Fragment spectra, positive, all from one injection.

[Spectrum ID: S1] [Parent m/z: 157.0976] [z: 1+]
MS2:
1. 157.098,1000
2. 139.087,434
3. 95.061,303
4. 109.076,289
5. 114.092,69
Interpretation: C7H13N2O2+; most likely C7H12N2O2 as [M+H]+. No structure assigned. Confidence 0.98. RT = 6.9 min CE 30.
Peak formulas, by exact mass: 95.061: C5H7N2+ | 109.076: C6H9N2+ | 114.092: C6H12NO+ | 139.087: C7H11N2O+ | 157.098: precursor
Structure candidates for C7H12N2O2 [M+H]+, most likely first: Cn1cncc1CC(O)CO (in silico) (12%) | Cc1[nH]cnc1CC(O)CO (in silico) (3%) | Cn1cnc(CC(O)CO)c1 (in silico) (3%) | not listed (82%)

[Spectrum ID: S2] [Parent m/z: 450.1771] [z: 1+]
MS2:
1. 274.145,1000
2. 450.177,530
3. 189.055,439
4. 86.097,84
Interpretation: The ion is C22H28NO9+. Likely class: Organooxygen compounds. Confidence 0.98. RT = 6.9 min CE 30.
Peak formulas, by exact mass: 86.097: C5H12N+ | 189.055: C11H9O3+ | 274.145: C16H20NO3+ | 450.177: precursor

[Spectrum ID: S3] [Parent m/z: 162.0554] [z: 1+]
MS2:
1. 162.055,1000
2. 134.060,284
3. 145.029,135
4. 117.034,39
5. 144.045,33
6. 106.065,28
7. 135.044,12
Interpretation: The ion is C9H8NO2+. May be an in-source fragment. Confidence 0.99. RT = 6.9 min CE 30.
Peak formulas, by exact mass: 106.065: C7H8N+ | 117.034: C8H5O+ | 134.060: C8H8NO+ | 135.044: C8H7O2+ | 144.045: C9H6NO+ | 145.029: C9H5O2+ | 162.055: precursor

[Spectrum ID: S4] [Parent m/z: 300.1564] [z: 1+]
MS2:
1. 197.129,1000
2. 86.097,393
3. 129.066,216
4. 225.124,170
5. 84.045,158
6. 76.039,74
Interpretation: The ion is C13H22N3O5+. Confidence 0.95. RT = 6.9 min CE 30.
Peak formulas, by exact mass: 76.039: C2H6NO2+ | 84.045: C4H6NO+ | 86.097: C5H12N+ | 129.066: C5H9N2O2+ | 197.129: C10H17N2O2+ | 225.124: C11H17N2O3+

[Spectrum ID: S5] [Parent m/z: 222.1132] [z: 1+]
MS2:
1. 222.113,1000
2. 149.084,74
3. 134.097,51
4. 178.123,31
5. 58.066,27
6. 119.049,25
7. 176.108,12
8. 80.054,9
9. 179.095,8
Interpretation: Best ion formula, uncertain: C12H16NO3+. Confidence 0.74. RT = 7.0 min CE 30.
Peak formulas, by exact mass: 58.066: C3H8N+ | 119.049: C8H7O+ | 134.097: C9H12N+ | 149.084: C9H11NO+• | 176.108: C11H14NO+ | 178.123: C11H16NO+ | 179.095: C10H13NO2+• | 222.113: precursor

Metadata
Organism or sample type: Homo sapiens
Acquired on: Thermo Q Exactive Plus Orbitrap
Study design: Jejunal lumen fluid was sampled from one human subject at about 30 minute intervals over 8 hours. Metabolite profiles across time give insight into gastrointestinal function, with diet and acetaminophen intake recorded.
Material: jejunum lumen supernatant
Method: HILIC, positive mode
Time: time point 14
This injection: factor: Time point 14
Project: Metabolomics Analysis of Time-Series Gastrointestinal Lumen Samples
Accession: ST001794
